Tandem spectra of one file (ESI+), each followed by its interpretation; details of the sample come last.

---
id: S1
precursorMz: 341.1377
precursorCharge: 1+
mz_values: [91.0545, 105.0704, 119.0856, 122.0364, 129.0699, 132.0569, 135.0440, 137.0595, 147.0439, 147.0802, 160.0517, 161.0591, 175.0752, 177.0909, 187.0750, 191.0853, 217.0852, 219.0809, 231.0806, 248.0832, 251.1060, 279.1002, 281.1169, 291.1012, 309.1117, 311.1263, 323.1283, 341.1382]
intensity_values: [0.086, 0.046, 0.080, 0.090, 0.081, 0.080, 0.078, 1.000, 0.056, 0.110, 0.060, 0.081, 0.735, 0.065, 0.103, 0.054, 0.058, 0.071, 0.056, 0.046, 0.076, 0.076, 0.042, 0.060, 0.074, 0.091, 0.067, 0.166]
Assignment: Fragments: 187.0750 C12H11O2+, 175.0752 C11H11O2+, 147.0802 C10H11O+, 137.0595 C8H9O2+. Ion formula C20H21O5+; adduct and structure open. CE 27.5.

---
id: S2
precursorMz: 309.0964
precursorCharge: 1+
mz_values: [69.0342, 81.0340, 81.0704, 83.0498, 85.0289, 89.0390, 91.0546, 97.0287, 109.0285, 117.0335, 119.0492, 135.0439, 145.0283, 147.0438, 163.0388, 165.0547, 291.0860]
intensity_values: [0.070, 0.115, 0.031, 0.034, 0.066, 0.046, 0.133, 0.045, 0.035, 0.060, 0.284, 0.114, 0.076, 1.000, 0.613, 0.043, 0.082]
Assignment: Peaks explained: 163.0388 C9H7O3+, 147.0438 C9H7O2+, 119.0492 C8H7O+. Ion formula C15H17O7+; adduct and structure open. Class: Cinnamic acids and derivatives. CE 27.5.

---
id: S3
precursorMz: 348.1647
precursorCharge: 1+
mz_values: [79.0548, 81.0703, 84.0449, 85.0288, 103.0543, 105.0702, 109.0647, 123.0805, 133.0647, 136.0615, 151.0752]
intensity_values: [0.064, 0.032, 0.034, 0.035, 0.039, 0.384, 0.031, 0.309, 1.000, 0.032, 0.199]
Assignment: Fragment formulas: 151.0752 C9H11O2+, 133.0647 C9H9O+, 123.0805 C8H11O+, 105.0702 C8H9+, 79.0548 C6H7+. Ion C15H26NO8+, likely [M+NH4]+ of C15H22O8; structure open. CE 27.5.

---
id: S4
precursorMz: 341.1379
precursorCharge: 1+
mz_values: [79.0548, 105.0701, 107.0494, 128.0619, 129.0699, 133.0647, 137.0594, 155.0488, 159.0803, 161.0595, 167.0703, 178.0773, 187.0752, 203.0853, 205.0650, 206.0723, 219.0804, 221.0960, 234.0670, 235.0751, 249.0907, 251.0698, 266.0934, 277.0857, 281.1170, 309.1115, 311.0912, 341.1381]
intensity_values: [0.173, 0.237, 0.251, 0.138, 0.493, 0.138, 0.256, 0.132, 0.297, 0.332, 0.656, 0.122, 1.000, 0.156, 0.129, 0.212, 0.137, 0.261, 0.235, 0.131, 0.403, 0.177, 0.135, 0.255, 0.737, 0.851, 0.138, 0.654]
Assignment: Ion formula C20H21O5+; adduct and structure open. CE 27.5.

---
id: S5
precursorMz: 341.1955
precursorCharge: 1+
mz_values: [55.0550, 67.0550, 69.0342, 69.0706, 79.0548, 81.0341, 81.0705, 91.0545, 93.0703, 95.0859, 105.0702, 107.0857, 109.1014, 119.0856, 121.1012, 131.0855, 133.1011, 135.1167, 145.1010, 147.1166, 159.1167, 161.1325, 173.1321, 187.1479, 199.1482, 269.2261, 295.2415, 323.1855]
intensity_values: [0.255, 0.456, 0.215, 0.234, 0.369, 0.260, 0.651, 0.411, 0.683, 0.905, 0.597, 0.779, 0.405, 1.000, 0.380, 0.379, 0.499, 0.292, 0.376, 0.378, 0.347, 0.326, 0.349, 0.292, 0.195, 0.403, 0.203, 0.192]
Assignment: Fragment formulas: 119.0856 C9H11+, 107.0857 C8H11+, 95.0859 C7H11+, 93.0703 C7H9+. Ion formula C18H29O6+; adduct and structure open. CE 27.5.

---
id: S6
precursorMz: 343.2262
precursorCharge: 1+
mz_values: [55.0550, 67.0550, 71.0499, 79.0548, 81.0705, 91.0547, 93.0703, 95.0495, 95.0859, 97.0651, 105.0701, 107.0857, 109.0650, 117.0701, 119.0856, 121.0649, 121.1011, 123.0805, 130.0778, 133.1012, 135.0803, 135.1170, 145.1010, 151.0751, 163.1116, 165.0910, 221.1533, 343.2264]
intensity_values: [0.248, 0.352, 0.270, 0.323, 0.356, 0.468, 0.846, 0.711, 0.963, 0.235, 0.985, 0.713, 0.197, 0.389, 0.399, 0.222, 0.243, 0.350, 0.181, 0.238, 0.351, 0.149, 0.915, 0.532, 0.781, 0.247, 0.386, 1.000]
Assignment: Assigned ions: 163.1116 C11H15O+, 145.1010 C11H13+, 107.0857 C8H11+, 105.0701 C8H9+, 95.0859 C7H11+, 93.0703 C7H9+. Ion formula C22H31O3+; adduct and structure open. CE 27.5.

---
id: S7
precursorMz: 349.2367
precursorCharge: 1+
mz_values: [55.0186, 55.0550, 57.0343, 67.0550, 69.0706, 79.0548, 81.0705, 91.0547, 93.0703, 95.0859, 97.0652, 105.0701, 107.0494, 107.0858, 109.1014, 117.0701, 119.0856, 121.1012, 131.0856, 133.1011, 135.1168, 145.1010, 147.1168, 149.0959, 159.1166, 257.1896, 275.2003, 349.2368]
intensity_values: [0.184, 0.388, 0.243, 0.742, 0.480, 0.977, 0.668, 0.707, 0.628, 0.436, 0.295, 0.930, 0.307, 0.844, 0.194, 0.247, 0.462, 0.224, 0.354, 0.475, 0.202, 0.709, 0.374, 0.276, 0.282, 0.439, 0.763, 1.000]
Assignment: Fragments: 107.0858 C8H11+, 105.0701 C8H9+, 79.0548 C6H7+. Ion formula C21H33O4+; adduct and structure open. CE 27.5.
Candidates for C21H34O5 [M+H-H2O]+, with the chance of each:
- CCC=CCC1C(=O)C=CC1CCCCCCCC(=O)OCC(O)CO 38%
- not listed 62%

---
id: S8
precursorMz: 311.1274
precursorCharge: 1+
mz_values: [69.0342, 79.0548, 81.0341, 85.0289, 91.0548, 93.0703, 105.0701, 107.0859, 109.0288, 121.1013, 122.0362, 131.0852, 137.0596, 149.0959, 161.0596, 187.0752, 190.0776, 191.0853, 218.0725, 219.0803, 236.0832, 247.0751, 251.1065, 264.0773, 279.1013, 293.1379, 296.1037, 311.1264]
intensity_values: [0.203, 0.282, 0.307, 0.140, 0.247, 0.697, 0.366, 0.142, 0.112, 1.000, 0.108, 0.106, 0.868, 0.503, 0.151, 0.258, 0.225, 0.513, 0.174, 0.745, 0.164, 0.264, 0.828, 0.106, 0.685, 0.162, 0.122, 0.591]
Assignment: Main product ions: 279.1013 C18H15O3+, 251.1065 C17H15O2+, 219.0803 C16H11O+, 137.0596 C8H9O2+, 121.1013 C9H13+, 93.0703 C7H9+. Ion formula C19H19O4+; adduct and structure open. CE 27.5.

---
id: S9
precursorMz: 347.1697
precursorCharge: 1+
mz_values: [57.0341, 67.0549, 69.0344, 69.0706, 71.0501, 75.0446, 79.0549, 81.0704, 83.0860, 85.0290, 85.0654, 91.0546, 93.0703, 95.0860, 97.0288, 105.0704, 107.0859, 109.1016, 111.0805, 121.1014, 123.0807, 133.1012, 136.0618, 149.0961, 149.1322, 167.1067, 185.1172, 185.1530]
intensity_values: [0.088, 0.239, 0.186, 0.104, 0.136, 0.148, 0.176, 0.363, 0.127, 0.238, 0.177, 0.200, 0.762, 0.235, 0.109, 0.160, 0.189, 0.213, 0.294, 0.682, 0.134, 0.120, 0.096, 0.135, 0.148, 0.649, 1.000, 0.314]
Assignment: Fragments: 185.1530 C11H21O2+, 185.1172 C10H17O3+, 167.1067 C10H15O2+, 121.1014 C9H13+, 93.0703 C7H9+, 81.0704 C6H9+. Ion C16H27O8+, likely [M+H]+ of C16H26O8; structure open. CE 27.5.

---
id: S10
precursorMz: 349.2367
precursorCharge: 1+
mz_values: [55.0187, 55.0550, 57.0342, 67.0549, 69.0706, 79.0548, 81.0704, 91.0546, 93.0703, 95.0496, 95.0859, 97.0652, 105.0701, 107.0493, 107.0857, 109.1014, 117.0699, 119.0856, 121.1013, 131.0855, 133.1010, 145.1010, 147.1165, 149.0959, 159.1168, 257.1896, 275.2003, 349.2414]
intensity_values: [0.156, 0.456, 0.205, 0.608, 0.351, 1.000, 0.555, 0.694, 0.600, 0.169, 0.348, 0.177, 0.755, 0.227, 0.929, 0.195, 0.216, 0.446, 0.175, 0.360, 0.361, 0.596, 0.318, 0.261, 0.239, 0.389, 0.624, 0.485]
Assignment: Ion formula C21H33O4+; adduct and structure open. CE 27.5.

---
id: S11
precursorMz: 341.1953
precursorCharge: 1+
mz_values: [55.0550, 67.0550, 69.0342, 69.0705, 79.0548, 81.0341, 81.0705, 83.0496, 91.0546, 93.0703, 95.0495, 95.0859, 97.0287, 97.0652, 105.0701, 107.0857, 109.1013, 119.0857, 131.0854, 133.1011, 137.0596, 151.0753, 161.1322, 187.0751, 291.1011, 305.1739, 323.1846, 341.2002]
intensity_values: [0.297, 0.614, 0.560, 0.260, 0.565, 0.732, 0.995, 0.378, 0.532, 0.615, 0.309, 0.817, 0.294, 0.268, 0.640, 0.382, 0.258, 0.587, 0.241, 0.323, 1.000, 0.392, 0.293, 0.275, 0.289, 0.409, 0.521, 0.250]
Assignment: Fragment formulas: 137.0596 C8H9O2+, 95.0859 C7H11+, 81.0705 C6H9+. Ion formula C18H29O6+; adduct and structure open. CE 27.5.

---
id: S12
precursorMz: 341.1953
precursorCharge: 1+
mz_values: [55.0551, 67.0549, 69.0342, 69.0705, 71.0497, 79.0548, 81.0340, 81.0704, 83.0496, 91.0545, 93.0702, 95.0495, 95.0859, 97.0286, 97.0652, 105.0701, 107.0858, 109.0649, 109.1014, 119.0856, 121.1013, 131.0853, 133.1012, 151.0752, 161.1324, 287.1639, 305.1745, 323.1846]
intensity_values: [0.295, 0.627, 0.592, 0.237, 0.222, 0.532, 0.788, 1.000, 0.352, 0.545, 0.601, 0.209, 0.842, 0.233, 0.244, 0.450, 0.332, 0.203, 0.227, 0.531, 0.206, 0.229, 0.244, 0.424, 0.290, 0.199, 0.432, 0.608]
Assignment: Main product ions: 95.0859 C7H11+, 81.0704 C6H9+, 81.0340 C5H5O+. Ion formula C18H29O6+; adduct and structure open. CE 27.5.

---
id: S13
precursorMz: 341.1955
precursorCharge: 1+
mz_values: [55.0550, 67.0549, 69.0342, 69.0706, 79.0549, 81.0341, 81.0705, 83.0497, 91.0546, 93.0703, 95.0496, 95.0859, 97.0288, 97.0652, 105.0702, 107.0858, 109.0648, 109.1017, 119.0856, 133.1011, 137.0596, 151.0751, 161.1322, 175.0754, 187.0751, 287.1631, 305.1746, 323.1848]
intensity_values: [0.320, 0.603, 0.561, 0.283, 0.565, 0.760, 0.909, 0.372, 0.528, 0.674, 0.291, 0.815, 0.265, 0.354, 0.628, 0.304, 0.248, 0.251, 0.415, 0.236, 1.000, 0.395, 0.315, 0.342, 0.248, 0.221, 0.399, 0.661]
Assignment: Main product ions: 323.1848 C18H27O5+, 137.0596 C8H9O2+, 95.0859 C7H11+, 93.0703 C7H9+, 81.0705 C6H9+, 81.0341 C5H5O+. Ion formula C18H29O6+; adduct and structure open. CE 27.5.

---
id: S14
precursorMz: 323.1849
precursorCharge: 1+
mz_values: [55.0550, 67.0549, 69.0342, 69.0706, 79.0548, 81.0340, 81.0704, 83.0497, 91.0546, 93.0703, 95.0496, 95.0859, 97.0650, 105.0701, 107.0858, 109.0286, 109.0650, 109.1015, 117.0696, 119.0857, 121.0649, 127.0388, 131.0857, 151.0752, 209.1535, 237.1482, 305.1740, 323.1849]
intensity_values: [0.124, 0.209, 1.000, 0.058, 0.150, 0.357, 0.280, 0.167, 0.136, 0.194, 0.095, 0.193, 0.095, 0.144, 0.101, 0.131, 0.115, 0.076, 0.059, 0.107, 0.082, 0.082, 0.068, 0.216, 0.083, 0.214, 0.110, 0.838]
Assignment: Assigned ions: 81.0340 C5H5O+, 69.0342 C4H5O+. Ion formula C18H27O5+; adduct and structure open. CE 27.5.
Candidates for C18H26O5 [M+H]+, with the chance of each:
- C=C(C)C(=O)OC1CC2OC1CC2CCCCC1COC(=O)C1 9%
- C=C(C)C(=O)OC1CC2CC(CCCCC3COC(=O)C3)C1O2 4%
- not listed 87%

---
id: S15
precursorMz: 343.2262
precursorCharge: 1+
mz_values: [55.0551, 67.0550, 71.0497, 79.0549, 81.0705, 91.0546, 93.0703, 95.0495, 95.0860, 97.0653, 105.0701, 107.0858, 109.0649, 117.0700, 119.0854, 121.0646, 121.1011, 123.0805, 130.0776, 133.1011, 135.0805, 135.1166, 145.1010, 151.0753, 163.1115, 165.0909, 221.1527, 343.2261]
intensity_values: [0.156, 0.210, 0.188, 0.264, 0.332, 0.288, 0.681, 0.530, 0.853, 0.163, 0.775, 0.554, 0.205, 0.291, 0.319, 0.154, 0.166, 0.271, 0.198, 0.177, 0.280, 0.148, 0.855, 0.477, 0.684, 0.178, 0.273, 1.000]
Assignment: Peaks explained: 163.1115 C11H15O+, 145.1010 C11H13+, 105.0701 C8H9+, 95.0860 C7H11+. Ion formula C22H31O3+; adduct and structure open. CE 27.5.

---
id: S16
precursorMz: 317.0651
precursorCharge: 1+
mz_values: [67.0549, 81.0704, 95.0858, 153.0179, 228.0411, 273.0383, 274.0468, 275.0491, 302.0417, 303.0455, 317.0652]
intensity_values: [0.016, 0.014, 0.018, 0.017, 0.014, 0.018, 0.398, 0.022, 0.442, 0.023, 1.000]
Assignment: Ion formula C16H13O7+; adduct and structure open. CE 27.5.

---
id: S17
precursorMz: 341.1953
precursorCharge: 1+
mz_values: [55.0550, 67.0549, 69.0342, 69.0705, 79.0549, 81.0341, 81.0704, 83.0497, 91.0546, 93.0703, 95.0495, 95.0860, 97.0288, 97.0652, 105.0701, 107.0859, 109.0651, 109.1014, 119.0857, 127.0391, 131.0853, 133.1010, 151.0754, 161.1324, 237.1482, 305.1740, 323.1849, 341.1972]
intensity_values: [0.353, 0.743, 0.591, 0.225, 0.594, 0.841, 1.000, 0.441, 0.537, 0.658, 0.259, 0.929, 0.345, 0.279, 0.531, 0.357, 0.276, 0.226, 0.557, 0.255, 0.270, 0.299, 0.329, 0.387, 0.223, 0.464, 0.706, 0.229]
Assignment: Peaks explained: 323.1849 C18H27O5+, 95.0860 C7H11+, 93.0703 C7H9+, 81.0704 C6H9+, 81.0341 C5H5O+, 67.0549 C5H7+. Ion formula C18H29O6+; adduct and structure open. CE 27.5.

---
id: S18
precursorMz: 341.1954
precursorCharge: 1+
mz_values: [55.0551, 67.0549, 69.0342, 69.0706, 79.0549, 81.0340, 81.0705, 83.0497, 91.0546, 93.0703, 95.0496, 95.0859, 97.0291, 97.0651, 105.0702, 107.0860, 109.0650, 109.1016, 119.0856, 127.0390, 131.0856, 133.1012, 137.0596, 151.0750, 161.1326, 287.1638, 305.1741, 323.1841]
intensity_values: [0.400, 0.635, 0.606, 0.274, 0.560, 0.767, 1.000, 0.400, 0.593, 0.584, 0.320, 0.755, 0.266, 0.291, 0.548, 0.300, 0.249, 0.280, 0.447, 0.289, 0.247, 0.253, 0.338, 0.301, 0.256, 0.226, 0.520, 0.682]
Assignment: Peaks explained: 95.0859 C7H11+, 81.0705 C6H9+, 81.0340 C5H5O+. Ion formula C18H29O6+; adduct and structure open. CE 27.5.

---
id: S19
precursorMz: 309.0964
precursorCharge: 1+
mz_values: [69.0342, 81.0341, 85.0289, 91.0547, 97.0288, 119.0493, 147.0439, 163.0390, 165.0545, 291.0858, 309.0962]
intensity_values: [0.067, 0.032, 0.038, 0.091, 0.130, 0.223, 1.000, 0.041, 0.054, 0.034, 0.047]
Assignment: Fragments: 165.0545 C9H9O3+, 147.0439 C9H7O2+, 119.0493 C8H7O+, 97.0288 C5H5O2+, 91.0547 C7H7+, 69.0342 C4H5O+. Ion formula C15H17O7+; adduct and structure open. CE 27.5.

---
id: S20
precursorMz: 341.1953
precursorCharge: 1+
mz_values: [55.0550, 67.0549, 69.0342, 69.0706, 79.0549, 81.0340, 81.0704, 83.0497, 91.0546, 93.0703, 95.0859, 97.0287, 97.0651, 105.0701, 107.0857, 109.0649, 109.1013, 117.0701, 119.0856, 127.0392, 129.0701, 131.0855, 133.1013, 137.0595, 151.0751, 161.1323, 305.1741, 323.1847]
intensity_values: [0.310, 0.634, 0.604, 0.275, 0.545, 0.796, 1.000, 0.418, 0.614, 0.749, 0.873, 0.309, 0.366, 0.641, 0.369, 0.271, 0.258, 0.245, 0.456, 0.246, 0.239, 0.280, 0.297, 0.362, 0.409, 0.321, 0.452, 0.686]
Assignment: Fragment formulas: 95.0859 C7H11+, 93.0703 C7H9+, 81.0704 C6H9+, 81.0340 C5H5O+. Ion formula C18H29O6+; adduct and structure open. CE 27.5.

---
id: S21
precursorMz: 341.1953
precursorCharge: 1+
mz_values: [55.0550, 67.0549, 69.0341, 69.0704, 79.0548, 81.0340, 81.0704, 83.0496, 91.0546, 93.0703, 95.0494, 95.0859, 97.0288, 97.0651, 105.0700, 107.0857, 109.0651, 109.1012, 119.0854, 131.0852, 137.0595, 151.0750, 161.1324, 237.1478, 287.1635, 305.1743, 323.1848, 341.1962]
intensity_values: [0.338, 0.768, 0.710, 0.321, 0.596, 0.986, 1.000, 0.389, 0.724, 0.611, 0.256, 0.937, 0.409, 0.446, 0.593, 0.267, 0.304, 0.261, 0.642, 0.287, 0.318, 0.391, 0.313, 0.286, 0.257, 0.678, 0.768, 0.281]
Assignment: Peaks explained: 95.0859 C7H11+, 81.0704 C6H9+, 81.0340 C5H5O+. Ion formula C18H29O6+; adduct and structure open. CE 27.5.

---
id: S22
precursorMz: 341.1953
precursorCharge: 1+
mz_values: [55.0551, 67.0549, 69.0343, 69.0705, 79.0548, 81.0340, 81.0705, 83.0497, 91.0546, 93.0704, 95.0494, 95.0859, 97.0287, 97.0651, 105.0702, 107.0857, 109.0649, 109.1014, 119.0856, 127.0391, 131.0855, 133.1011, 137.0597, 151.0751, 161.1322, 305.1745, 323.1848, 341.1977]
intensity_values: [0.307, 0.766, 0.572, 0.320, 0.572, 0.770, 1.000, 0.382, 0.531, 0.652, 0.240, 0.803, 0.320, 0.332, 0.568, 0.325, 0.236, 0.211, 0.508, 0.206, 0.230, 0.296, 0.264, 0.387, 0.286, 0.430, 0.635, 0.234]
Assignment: Peaks explained: 95.0859 C7H11+, 81.0705 C6H9+, 81.0340 C5H5O+, 67.0549 C5H7+. Ion formula C18H29O6+; adduct and structure open. CE 27.5.

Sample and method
Source given for the study: Catalpa ovata
Mass spectrometer: Q Exactive
Title: Reference metabolome of Catalpa ovata, several tissues, redundant spectra removed
